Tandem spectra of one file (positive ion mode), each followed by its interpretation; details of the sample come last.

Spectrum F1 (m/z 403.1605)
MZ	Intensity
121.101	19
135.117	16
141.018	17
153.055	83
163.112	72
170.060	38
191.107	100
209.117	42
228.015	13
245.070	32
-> Peaks explained: 191.107 C12H15O2+, 153.055 C8H9O3+. Likely formula C18H26O10 ([M+H]+, ion C18H27O10+). CE 40.

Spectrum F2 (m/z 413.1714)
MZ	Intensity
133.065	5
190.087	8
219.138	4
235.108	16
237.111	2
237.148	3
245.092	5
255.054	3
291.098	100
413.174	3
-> Fragment formulas: 291.098 C14H15N2O5+, 235.108 C12H15N2O3+. Likely formula C22H24N2O6 ([M+H]+, ion C22H25N2O6+). Likely class: Carboxylic acids and derivatives. CE 25.
Chance of each structure for C22H24N2O6 [M+H]+: 0.17 O=C(O)CN1C(=O)C(NC(CC(O)c2ccccc2)C(=O)O)CCc2ccccc21 (in silico) | 0.83 not listed

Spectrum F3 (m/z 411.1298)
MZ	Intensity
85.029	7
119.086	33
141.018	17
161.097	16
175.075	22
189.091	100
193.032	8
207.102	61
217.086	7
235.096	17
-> Ion formula C19H23O10+; adduct and structure open. May be an in-source fragment. CE 40.

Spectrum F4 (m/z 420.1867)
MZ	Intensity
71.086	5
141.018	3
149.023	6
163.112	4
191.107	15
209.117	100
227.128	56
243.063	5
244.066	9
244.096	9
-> Assigned ions: 227.128 C12H19O4+, 209.117 C12H17O3+. Likely formula C18H26O10 ([M+NH4]+, ion C18H30NO10+). CE 25.

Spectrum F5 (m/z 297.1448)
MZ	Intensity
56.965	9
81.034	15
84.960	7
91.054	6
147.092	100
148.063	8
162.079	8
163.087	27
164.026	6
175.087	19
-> Fragments: 175.087 C10H11N2O+, 163.087 C9H11N2O+, 147.092 C9H11N2+. Likely formula C14H20N2O5 ([M+H]+, ion C14H21N2O5+). Likely class: Benzimidazoles. CE 60.
Chance of each structure for C14H20N2O5 [M+H]+: 0.17 Cc1cc2[nH]c(=O)n(CC(O)C(O)C(O)CO)c2cc1C (in silico) | 0.83 not listed

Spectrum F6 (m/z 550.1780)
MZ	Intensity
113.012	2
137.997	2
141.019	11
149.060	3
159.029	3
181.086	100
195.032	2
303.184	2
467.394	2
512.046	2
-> Fragments: 181.086 C10H13O3+, 141.019 C6H5O4+. Likely formula C22H28O15 ([M+NH4]+, ion C22H32NO15+). CE 30.

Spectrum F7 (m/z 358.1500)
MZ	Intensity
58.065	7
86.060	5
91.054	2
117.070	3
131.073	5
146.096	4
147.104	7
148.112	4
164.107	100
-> Assigned ions: 164.107 C10H14NO+, 86.060 C4H8NO+, 58.065 C3H8N+. Ion formula C16H24NO8+; adduct and structure open. Likely class: Organooxygen compounds. CE 40.

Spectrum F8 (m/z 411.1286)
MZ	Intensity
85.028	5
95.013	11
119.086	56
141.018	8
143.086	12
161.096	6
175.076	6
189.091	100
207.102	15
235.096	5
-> Assigned ions: 189.091 C12H13O2+, 119.086 C9H11+. Ion formula C19H23O10+; adduct and structure open. May be an in-source fragment. CE 50.

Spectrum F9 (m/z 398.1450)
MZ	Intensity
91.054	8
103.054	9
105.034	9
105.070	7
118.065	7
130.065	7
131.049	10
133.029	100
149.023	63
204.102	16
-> Main product ions: 149.023 C8H5O3+, 133.029 C8H5O2+. Likely formula C18H23NO9 ([M+H]+, ion C18H24NO9+). Likely class: Organooxygen compounds. CE 60.
Chance of each structure for C18H23NO9 [M+H]+: 0.14 CCN(CC)C(=O)c1cccc(C(=O)OC2OC(C(=O)O)C(O)C(O)C2O)c1 (in silico) | 0.86 not listed

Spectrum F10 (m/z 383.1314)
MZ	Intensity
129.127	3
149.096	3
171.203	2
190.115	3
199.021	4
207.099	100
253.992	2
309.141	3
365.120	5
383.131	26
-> Fragment formulas: 365.120 C16H22NaO8+, 207.099 C10H16NaO3+. Ion formula C16H24NaO9+; adduct and structure open. CE 20.
Chance of each structure for C16H24O9 [M+Na]+: 0.10 CC(=CC1C(C(=O)OC2OC(C(=O)O)C(O)C(O)C2O)C1(C)C)CO | 0.90 not listed

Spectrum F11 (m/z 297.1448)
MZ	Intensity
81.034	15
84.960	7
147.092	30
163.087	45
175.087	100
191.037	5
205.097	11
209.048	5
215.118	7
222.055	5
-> Peaks explained: 175.087 C10H11N2O+, 163.087 C9H11N2O+, 147.092 C9H11N2+, 81.034 C5H5O+. Likely formula C14H20N2O5 ([M+H]+, ion C14H21N2O5+). CE 40.

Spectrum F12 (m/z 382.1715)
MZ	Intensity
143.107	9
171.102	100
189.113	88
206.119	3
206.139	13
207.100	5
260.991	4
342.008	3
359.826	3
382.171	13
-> Fragment formulas: 206.139 C9H20NO4+, 189.113 C9H17O4+, 171.102 C9H15O3+, 143.107 C8H15O2+. Likely formula C15H24O10 ([M+NH4]+, ion C15H28NO10+). CE 10.

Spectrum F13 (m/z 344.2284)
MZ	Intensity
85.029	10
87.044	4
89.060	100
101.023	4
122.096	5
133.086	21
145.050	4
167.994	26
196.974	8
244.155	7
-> Peaks explained: 133.086 C6H13O3+, 89.060 C4H9O2+, 85.029 C4H5O2+. C14H30O8, seen as [M+NH4]+; assigned to heptaethylene glycol, OCCOCCOCCOCCOCCOCCOCCO. Likely class: Organooxygen compounds. CE 40.
Chance of each structure for C14H30O8 [M+NH4]+: 0.92 heptaethylene glycol, OCCOCCOCCOCCOCCOCCOCCO | 0.08 not listed

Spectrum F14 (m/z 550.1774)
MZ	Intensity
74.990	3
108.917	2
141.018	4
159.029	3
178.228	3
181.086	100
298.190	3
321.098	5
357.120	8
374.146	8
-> Fragment formulas: 374.146 C16H24NO9+, 357.120 C16H21O9+, 321.098 C16H17O7+, 181.086 C10H13O3+. Likely formula C22H28O15 ([M+NH4]+, ion C22H32NO15+). CE 15.

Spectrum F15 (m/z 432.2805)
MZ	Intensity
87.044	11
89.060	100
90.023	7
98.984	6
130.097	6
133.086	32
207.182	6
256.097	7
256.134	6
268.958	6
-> Ion formula C18H42NO10+; adduct and structure open. Another ion of the same compound would help confirm this. CE 40.

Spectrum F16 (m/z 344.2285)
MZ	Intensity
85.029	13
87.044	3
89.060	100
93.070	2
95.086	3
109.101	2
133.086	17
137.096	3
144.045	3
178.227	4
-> C14H30O8, seen as [M+NH4]+; assigned to heptaethylene glycol, OCCOCCOCCOCCOCCOCCOCCO. Likely class: Organooxygen compounds. CE 40.
Chance of each structure for C14H30O8 [M+NH4]+: 0.95 heptaethylene glycol, OCCOCCOCCOCCOCCOCCOCCO | 0.05 not listed

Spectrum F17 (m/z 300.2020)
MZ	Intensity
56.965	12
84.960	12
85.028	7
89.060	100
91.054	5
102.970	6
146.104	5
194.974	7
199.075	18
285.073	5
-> Peaks explained: 91.054 C7H7+, 89.060 C4H9O2+, 85.028 C4H5O2+. Hexaethylene glycol, OCCOCCOCCOCCOCCOCCO or a close isomer (C12H26O7, [M+NH4]+). Likely class: Organooxygen compounds. CE 50.
Chance of each structure for C12H26O7 [M+NH4]+: 0.44 Hexaethylene glycol, OCCOCCOCCOCCOCCOCCO | 0.56 not listed

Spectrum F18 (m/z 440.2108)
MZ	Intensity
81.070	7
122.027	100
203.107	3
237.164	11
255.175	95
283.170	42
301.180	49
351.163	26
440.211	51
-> Fragment formulas: 301.180 C19H25O3+, 255.175 C18H23O+, 122.027 C3H8NO2S+. Best ion formula, uncertain: C22H34NO6S+. CE 25.

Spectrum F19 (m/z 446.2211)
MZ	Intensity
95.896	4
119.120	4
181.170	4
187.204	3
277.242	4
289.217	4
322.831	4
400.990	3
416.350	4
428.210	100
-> Ion formula C21H36NO7S+; adduct and structure open. Another ion of the same compound would help confirm this. CE 10.

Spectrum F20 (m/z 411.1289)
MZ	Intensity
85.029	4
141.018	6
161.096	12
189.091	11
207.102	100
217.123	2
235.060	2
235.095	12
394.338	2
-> Fragment formulas: 207.102 C12H15O3+, 189.091 C12H13O2+, 161.096 C11H13O+, 141.018 C6H5O4+. Best ion formula, uncertain: C19H23O10+. May be an in-source fragment. CE 25.

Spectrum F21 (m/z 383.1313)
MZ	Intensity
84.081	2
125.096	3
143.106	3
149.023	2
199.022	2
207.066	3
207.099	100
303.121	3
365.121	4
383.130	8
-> Fragment formulas: 365.121 C16H22NaO8+, 207.099 C10H16NaO3+. Ion formula C16H24NaO9+; adduct and structure open. CE 30.
Chance of each structure for C16H24O9 [M+Na]+: 0.10 CC(=CC1C(C(=O)OC2OC(C(=O)O)C(O)C(O)C2O)C1(C)C)CO | 0.90 not listed

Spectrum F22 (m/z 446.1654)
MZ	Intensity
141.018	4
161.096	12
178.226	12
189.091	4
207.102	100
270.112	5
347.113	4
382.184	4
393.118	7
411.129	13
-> Fragments: 411.129 C19H23O10+, 207.102 C12H15O3+, 161.096 C11H13O+. Likely formula C19H24O11 ([M+NH4]+, ion C19H28NO11+). CE 25.

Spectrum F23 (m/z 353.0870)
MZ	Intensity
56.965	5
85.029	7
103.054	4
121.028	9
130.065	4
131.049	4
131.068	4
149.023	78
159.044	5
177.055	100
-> Peaks explained: 177.055 C10H9O3+, 149.023 C8H5O3+. Ion formula C16H17O9+; adduct and structure open. CE 60.

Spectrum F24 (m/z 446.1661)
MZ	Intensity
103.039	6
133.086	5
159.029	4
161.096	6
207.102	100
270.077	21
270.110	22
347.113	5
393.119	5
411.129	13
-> Assigned ions: 411.129 C19H23O10+, 347.113 C18H19O7+, 207.102 C12H15O3+, 161.096 C11H13O+, 133.086 C6H13O3+, 103.039 C4H7O3+. Likely formula C19H24O11 ([M+NH4]+, ion C19H28NO11+). CE 25.

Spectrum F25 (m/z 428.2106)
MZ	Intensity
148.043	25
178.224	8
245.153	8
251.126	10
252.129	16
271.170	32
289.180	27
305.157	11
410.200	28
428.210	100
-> Fragment formulas: 410.200 C21H32NO5S+, 305.157 C18H25O2S+, 289.180 C18H25O3+, 271.170 C18H23O2+, 245.153 C16H21O2+, 148.043 C5H10NO2S+. Ion formula C21H34NO6S+; adduct and structure open. CE 20.

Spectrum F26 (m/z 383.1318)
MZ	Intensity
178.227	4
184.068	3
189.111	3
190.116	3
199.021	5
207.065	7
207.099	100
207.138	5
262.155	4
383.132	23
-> Peaks explained: 207.138 C13H19O2+, 207.099 C10H16NaO3+, 207.065 C11H11O4+, 199.021 C6H8NaO6+. Ion formula C16H24NaO9+; adduct and structure open. CE 20.
Chance of each structure for C16H24O9 [M+Na]+: 0.10 CC(=CC1C(C(=O)OC2OC(C(=O)O)C(O)C(O)C2O)C1(C)C)CO | 0.90 not listed

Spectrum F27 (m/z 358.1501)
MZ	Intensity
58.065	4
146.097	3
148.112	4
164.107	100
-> Main product ions: 164.107 C10H14NO+, 148.112 C10H14N+. Ion formula C16H24NO8+; adduct and structure open. Likely class: Organooxygen compounds. CE 30.

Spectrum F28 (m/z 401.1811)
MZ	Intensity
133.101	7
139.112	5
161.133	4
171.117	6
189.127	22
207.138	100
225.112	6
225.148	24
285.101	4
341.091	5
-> Fragments: 225.148 C13H21O3+, 207.138 C13H19O2+, 189.127 C13H17O+. Ion formula C19H29O9+; adduct and structure open. CE 20.

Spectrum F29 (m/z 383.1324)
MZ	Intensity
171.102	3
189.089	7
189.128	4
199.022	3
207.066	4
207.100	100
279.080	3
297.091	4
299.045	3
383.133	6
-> Fragments: 207.100 C10H16NaO3+, 189.089 C10H14NaO2+. Likely formula C16H24O9 ([M+Na]+, ion C16H24NaO9+). CE 25.

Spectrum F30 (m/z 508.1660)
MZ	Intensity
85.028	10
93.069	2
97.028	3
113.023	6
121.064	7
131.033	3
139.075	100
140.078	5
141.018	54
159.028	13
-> Likely formula C20H26O14 ([M+NH4]+, ion C20H30NO14+). Likely class: Organooxygen compounds. CE 30.

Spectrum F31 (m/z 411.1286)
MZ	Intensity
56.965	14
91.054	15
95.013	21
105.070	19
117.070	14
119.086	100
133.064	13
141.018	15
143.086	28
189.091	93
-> Ion formula C19H23O10+; adduct and structure open. May be an in-source fragment. CE 60.

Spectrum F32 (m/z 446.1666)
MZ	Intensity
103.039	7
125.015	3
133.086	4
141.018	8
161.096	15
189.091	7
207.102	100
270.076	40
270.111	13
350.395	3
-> Peaks explained: 207.102 C12H15O3+, 161.096 C11H13O+. Likely formula C19H24O11 ([M+NH4]+, ion C19H28NO11+). CE 30.

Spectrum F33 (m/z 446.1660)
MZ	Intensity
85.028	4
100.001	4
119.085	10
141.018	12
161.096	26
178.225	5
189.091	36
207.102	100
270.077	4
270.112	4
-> Peaks explained: 207.102 C12H15O3+, 189.091 C12H13O2+, 161.096 C11H13O+, 141.018 C6H5O4+, 119.085 C9H11+, 85.028 C4H5O2+. Likely formula C19H24O11 ([M+NH4]+, ion C19H28NO11+). CE 40.

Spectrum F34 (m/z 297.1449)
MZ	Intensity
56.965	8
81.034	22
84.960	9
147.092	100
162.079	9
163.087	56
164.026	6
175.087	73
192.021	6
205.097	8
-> Fragment formulas: 205.097 C11H13N2O2+, 175.087 C10H11N2O+, 163.087 C9H11N2O+, 147.092 C9H11N2+, 81.034 C5H5O+. Likely formula C14H20N2O5 ([M+H]+, ion C14H21N2O5+). Likely class: Benzimidazoles. CE 50.
Chance of each structure for C14H20N2O5 [M+H]+: 0.17 Cc1cc2[nH]c(=O)n(CC(O)C(O)C(O)CO)c2cc1C (in silico) | 0.83 not listed

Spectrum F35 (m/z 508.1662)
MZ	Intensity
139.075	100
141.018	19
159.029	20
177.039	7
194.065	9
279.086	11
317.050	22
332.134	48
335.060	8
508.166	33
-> Peaks explained: 332.134 C14H22NO8+, 317.050 C12H13O10+, 159.029 C6H7O5+, 139.075 C8H11O2+. Ion formula C20H30NO14+; adduct and structure open. Likely class: Organooxygen compounds. CE 10.

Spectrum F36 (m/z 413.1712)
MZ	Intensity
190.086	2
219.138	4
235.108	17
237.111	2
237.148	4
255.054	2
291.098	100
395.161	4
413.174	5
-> Main product ions: 291.098 C14H15N2O5+, 235.108 C12H15N2O3+. Likely formula C22H24N2O6 ([M+H]+, ion C22H25N2O6+). Likely class: Carboxylic acids and derivatives. CE 20.
Chance of each structure for C22H24N2O6 [M+H]+: 0.17 O=C(O)CN1C(=O)C(NC(CC(O)c2ccccc2)C(=O)O)CCc2ccccc21 (in silico) | 0.83 not listed

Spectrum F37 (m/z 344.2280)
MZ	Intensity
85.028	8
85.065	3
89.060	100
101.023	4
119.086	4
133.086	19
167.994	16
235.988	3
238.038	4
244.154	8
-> Peaks explained: 133.086 C6H13O3+, 89.060 C4H9O2+. C14H30O8, seen as [M+NH4]+; assigned to heptaethylene glycol, OCCOCCOCCOCCOCCOCCOCCO. Likely class: Organooxygen compounds. CE 40.
Chance of each structure for C14H30O8 [M+NH4]+: 0.93 heptaethylene glycol, OCCOCCOCCOCCOCCOCCOCCO | 0.07 not listed

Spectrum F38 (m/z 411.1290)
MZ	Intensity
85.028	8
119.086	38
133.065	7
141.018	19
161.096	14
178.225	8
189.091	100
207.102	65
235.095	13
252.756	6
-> Ion formula C19H23O10+; adduct and structure open. May be an in-source fragment. CE 40.

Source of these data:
Source given for the study: Homo sapiens
Project: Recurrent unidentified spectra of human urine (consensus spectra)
